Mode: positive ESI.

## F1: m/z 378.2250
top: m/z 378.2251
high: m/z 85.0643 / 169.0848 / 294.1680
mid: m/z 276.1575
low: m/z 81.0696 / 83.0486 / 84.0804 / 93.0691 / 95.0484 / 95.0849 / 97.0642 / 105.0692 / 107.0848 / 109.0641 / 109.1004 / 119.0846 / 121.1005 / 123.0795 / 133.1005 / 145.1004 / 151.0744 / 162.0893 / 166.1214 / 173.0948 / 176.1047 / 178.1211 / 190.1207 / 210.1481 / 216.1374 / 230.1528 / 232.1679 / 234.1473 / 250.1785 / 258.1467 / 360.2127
The ion is C21H32NO5+. Observed at 7.1 min.
Peak formulas, by exact mass: 378.2251: precursor; 294.1680: C16H24NO4+ (loss of C5H8O); 276.1575: C16H22NO3+; 258.1467: C16H20NO2+; 250.1785: C15H24NO2+; 234.1473: C14H20NO2+; 232.1679: C15H22NO+; 210.1481: C12H20NO2+; 190.1207: C12H16NO+; 169.0848: C9H13O3+; 162.0893: C10H12NO+; 151.0744: C9H11O2+; 133.1005: C10H13+; 123.0795: C8H11O+; 121.1005: C9H13+; 119.0846: C9H11+; 109.1004: C8H13+; 109.0641: C7H9O+; 107.0848: C8H11+; 105.0692: C8H9+; 97.0642: C6H9O+; 95.0849: C7H11+; 93.0691: C7H9+; 85.0643: C5H9O+; 81.0696: C6H9+

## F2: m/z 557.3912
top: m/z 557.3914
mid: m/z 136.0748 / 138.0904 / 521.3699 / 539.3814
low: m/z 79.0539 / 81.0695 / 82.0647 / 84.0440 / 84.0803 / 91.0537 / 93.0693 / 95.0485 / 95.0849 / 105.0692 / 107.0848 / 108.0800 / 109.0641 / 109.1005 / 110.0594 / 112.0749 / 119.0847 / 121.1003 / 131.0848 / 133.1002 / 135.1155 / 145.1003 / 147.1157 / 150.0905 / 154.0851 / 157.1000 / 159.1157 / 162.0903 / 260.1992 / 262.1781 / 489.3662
The ion is C33H53N2O5+. Observed at 7.1 min.
Peak formulas, by exact mass: 557.3914: precursor; 539.3814: C33H51N2O4+ (loss of H2O); 521.3699: C33H49N2O3+ (loss of 2 H2O); 489.3662: C29H49N2O4+ (loss of C4H4O); 262.1781: C16H24NO2+; 260.1992: C17H26NO+; 162.0903: C10H12NO+; 159.1157: C12H15+; 157.1000: C12H13+; 154.0851: C8H12NO2+; 150.0905: C9H12NO+; 147.1157: C11H15+; 145.1003: C11H13+; 138.0904: C8H12NO+; 136.0748: C8H10NO+; 135.1155: C10H15+; 133.1002: C10H13+; 131.0848: C10H11+; 121.1003: C9H13+; 119.0847: C9H11+; 112.0749: C6H10NO+; 110.0594: C6H8NO+; 109.1005: C8H13+; 109.0641: C7H9O+; 108.0800: C7H10N+; 107.0848: C8H11+; 105.0692: C8H9+; 95.0849: C7H11+; 95.0485: C6H7O+; 93.0693: C7H9+; 91.0537: C7H7+; 84.0803: C5H10N+; 84.0440: C4H6NO+; 82.0647: C5H8N+; 81.0695: C6H9+; 79.0539: C6H7+

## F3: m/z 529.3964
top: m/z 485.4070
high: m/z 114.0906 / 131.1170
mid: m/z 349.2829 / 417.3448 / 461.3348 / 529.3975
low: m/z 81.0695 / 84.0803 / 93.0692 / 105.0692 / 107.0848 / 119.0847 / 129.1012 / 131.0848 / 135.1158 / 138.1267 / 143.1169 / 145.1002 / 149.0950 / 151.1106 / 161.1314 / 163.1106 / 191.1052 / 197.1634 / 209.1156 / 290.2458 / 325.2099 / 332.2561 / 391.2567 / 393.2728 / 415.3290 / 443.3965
The ion is C32H53N2O4+. Observed at 7.1 min.
Peak formulas, by exact mass: 529.3975: precursor; 485.4070: C31H53N2O2+ (loss of CO2); 461.3348: C27H45N2O4+ (loss of C5H8); 417.3448: C26H45N2O2+; 393.2728: C22H37N2O4+; 349.2829: C21H37N2O2+; 332.2561: C21H34NO2+; 325.2099: C17H29N2O4+; 209.1156: C12H17O3+; 191.1052: C12H15O2+; 163.1106: C11H15O+; 161.1314: C12H17+; 145.1002: C11H13+; 143.1169: C7H15N2O+; 131.1170: C6H15N2O+; 114.0906: C6H12NO+; 84.0803: C5H10N+

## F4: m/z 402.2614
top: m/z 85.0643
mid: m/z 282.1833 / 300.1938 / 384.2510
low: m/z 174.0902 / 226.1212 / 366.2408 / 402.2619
Likely formula C24H35NO4 ([M+H]+, ion C24H36NO4+). Observed at 7.2 min.
Peak formulas, by exact mass: 402.2619: precursor; 384.2510: C24H34NO3+ (loss of H2O); 366.2408: C24H32NO2+ (loss of 2 H2O); 300.1938: C19H26NO2+; 282.1833: C19H24NO+; 174.0902: C11H12NO+; 85.0643: C5H9O+

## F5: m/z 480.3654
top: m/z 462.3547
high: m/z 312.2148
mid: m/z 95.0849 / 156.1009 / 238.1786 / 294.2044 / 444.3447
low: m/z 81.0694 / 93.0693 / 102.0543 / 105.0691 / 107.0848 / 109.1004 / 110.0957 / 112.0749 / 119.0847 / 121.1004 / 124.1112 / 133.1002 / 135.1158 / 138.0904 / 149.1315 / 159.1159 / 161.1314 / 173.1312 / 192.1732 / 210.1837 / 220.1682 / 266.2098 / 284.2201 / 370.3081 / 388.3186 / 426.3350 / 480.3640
The ion is C28H50NO5+. Observed at 7.0 min.
Peak formulas, by exact mass: 480.3640: precursor; 462.3547: C28H48NO4+ (loss of H2O); 444.3447: C28H46NO3+ (loss of 2 H2O); 426.3350: C28H44NO2+ (loss of 3 H2O); 388.3186: C25H42NO2+ (loss of C3H8O3); 370.3081: C25H40NO+; 312.2148: C17H30NO4+; 294.2044: C17H28NO3+; 238.1786: C14H24NO2+; 220.1682: C14H22NO+; 161.1314: C12H17+; 156.1009: C8H14NO2+; 135.1158: C10H15+; 121.1004: C9H13+; 119.0847: C9H11+; 110.0957: C7H12N+; 109.1004: C8H13+; 107.0848: C8H11+; 102.0543: C4H8NO2+; 95.0849: C7H11+

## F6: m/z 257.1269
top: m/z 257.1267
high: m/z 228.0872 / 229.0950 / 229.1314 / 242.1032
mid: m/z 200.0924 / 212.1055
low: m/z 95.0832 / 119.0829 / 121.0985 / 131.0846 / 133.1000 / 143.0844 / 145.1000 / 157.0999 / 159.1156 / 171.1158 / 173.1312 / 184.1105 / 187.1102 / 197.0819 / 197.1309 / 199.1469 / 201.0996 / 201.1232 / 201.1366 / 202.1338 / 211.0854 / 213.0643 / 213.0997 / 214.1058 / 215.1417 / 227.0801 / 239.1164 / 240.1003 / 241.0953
The ion is C15H17N2O2+. Observed at 7.0 min.
Peak formulas, by exact mass: 257.1267: precursor; 242.1032: C14H14N2O2+•; 241.0953: C14H13N2O2+ (loss of CH4); 240.1003: C15H14NO2+ (loss of NH3); 239.1164: C15H15N2O+ (loss of H2O); 229.1314: C14H17N2O+ (loss of CO); 229.0950: C13H13N2O2+ (loss of C2H4); 228.0872: C13H12N2O2+•; 227.0801: C13H11N2O2+ (loss of C2H6); 213.0643: C12H9N2O2+ (loss of C3H8); 212.1055: C14H14NO+ (loss of CH3NO); 211.0854: C13H11N2O+ (loss of C2H6O); 201.1366: C13H17N2+ (loss of C2O2); 200.0924: C12H12N2O+•; 197.0819: C13H11NO+•; 187.1102: C13H15O+ (loss of C2H2N2O); 184.1105: C13H14N+ (loss of C2H3NO2); 173.1312: C13H17+ (loss of C2N2O2); 171.1158: C13H15+ (loss of C2H2N2O2); 159.1156: C12H15+ (loss of C3H2N2O2); 157.0999: C12H13+; 145.1000: C11H13+; 143.0844: C11H11+; 133.1000: C10H13+; 131.0846: C10H11+

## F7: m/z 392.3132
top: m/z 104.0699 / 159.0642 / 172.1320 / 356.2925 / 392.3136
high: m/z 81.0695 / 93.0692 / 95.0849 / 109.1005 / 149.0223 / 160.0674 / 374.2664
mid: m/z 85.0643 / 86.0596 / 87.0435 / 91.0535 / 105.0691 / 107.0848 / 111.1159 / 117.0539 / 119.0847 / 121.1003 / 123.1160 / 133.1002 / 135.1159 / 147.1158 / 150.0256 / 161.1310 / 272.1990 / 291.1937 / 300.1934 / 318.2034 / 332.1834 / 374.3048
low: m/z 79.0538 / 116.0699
The ion is C24H42NO3+. Observed at 7.1 min.
Peak formulas, by exact mass: 392.3136: precursor; 356.2925: C24H38NO+ (loss of 2 H2O); 291.1937: C18H27O3+; 172.1320: C9H18NO2+; 161.1310: C12H17+; 149.0223: C8H5O3+; 147.1158: C11H15+; 135.1159: C10H15+; 133.1002: C10H13+; 123.1160: C9H15+; 121.1003: C9H13+; 119.0847: C9H11+; 117.0539: C5H9O3+; 116.0699: C5H10NO2+; 111.1159: C8H15+; 109.1005: C8H13+; 107.0848: C8H11+; 105.0691: C8H9+; 104.0699: C4H10NO2+; 95.0849: C7H11+; 93.0692: C7H9+; 91.0535: C7H7+; 87.0435: C4H7O2+; 86.0596: C4H8NO+; 85.0643: C5H9O+; 81.0695: C6H9+; 79.0538: C6H7+

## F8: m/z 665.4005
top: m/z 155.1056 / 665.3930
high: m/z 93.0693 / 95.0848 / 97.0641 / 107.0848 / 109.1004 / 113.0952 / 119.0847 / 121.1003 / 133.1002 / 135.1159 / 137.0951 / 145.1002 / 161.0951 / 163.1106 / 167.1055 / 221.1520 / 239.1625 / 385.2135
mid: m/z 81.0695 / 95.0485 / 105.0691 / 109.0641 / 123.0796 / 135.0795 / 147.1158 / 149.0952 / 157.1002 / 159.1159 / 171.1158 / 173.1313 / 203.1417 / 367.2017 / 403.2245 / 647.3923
No annotation. Observed at 7.0 min.

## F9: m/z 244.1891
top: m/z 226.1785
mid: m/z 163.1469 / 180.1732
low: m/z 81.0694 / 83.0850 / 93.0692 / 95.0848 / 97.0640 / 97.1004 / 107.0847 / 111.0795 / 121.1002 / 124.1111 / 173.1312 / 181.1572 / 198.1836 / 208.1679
Likely formula C13H25NO3 ([M+H]+, ion C13H26NO3+). Observed at 7.1 min.
Peak formulas, by exact mass: 226.1785: C13H24NO2+ (loss of H2O); 208.1679: C13H22NO+ (loss of 2 H2O); 198.1836: C12H24NO+ (loss of CH2O2); 181.1572: C12H21O+ (loss of CH5NO2); 180.1732: C12H22N+ (loss of CH2O2 + H2O); 173.1312: C13H17+ (loss of H9NO3); 163.1469: C12H19+ (loss of CH7NO3); 121.1002: C9H13+; 107.0847: C8H11+; 97.1004: C7H13+; 95.0848: C7H11+; 83.0850: C6H11+; 81.0694: C6H9+
Possible structures for C13H25NO3 [M+H]+ (probability): 13-amino-13-oxotridecanoic acid, NC(=O)CCCCCCCCCCCC(=O)O (in silico): 0.21; none of these: 0.79

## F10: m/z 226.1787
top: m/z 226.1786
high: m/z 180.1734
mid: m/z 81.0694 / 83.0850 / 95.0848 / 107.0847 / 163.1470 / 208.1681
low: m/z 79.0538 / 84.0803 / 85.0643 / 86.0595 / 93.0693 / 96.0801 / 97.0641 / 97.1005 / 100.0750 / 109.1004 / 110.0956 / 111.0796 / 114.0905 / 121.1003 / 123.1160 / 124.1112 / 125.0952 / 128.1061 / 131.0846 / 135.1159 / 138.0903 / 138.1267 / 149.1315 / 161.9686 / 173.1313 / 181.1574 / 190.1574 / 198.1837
Level 3: related to the [M+H-H2O]+ ion of Brassylic acid, O=C(O)CCCCCCCCCCCC(=O)O, with +HN -O (-0.9840 Da). That gives C13H24NO2+. Treat the relationship as a lead only. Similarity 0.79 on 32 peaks. May be an in-source fragment of F9. Observed at 7.1 min.
Peak formulas, by exact mass: 226.1786: precursor; 208.1681: C13H22NO+ (loss of H2O); 190.1574: C13H20N+ (loss of 2 H2O); 181.1574: C12H21O+ (loss of CH3NO); 180.1734: C12H22N+ (loss of CH2O2); 173.1313: C13H17+ (loss of 2 H2O + NH3); 163.1470: C12H19+ (loss of CH5NO2); 149.1315: C11H17+ (loss of C2H7NO2); 138.1267: C9H16N+ (loss of C4H8O2); 135.1159: C10H15+ (loss of C3H9NO2); 131.0846: C10H11+ (loss of C3H13NO2); 128.1061: C7H14NO+ (loss of C6H10O); 125.0952: C8H13O+; 124.1112: C8H14N+; 123.1160: C9H15+; 121.1003: C9H13+; 114.0905: C6H12NO+; 111.0796: C7H11O+; 110.0956: C7H12N+; 109.1004: C8H13+; 107.0847: C8H11+; 100.0750: C5H10NO+; 97.1005: C7H13+; 97.0641: C6H9O+; 96.0801: C6H10N+; 95.0848: C7H11+; 93.0693: C7H9+; 85.0643: C5H9O+; 84.0803: C5H10N+; 83.0850: C6H11+; 81.0694: C6H9+; 79.0538: C6H7+

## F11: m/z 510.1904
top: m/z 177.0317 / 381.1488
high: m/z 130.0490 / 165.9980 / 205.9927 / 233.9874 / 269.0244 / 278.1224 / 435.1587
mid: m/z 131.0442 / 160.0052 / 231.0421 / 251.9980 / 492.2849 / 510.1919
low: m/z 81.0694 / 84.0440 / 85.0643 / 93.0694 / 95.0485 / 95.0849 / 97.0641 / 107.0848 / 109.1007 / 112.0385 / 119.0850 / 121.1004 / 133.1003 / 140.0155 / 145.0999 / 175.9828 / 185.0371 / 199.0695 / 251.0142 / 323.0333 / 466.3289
Likely formula C20H35N3O8S2 ([M+H]+, ion C20H36N3O8S2+). Observed at 7.1 min.
Peak formulas, by exact mass: 510.1919: precursor; 435.1587: C18H31N2O6S2+ (loss of C2H5NO2); 381.1488: C15H29N2O5S2+; 251.9980: C7H10NO5S2+; 233.9874: C7H8NO4S2+; 199.0695: C8H11N2O4+; 175.9828: C5H6NO2S2+; 160.0052: C5H6NO3S+; 145.0999: C11H13+; 140.0155: C6H6NOS+; 133.1003: C10H13+; 131.0442: C4H7N2O3+; 130.0490: C5H8NO3+; 121.1004: C9H13+; 119.0850: C9H11+; 112.0385: C5H6NO2+; 109.1007: C8H13+; 107.0848: C8H11+; 97.0641: C6H9O+; 95.0849: C7H11+; 95.0485: C6H7O+; 93.0694: C7H9+; 85.0643: C5H9O+; 84.0440: C4H6NO+; 81.0694: C6H9+

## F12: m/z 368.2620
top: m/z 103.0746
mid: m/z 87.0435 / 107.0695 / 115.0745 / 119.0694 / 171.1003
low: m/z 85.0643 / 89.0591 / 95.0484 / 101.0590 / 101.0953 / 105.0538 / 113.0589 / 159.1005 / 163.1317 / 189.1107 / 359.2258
Likely formula C17H34O7 ([M+NH4]+, ion C17H38NO7+). Class: Organooxygen compounds. Observed at 7.1 min.
Peak formulas, by exact mass: 189.1107: C9H17O4+; 171.1003: C9H15O3+; 159.1005: C8H15O3+; 119.0694: C5H11O3+; 115.0745: C6H11O2+; 113.0589: C6H9O2+; 107.0695: C4H11O3+; 103.0746: C5H11O2+; 101.0590: C5H9O2+; 89.0591: C4H9O2+; 87.0435: C4H7O2+; 85.0643: C5H9O+

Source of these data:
Source given for the study: environmental samples
Acquired on: Q Exactive
Study design: Non-targeted metabolomics of solid-phase extracted dissolved organic matter from seawater and sea spray aerosol produced in a marine aerosol reactor tank during induced phytoplankton blooms. Samples come from several bloom stages and blanks.
Preparation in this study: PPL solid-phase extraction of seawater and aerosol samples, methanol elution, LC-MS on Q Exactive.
Time: bloom 1
Extract: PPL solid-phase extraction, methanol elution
Title: IIN - MART2018 Sea Spray Aerosol
Accession: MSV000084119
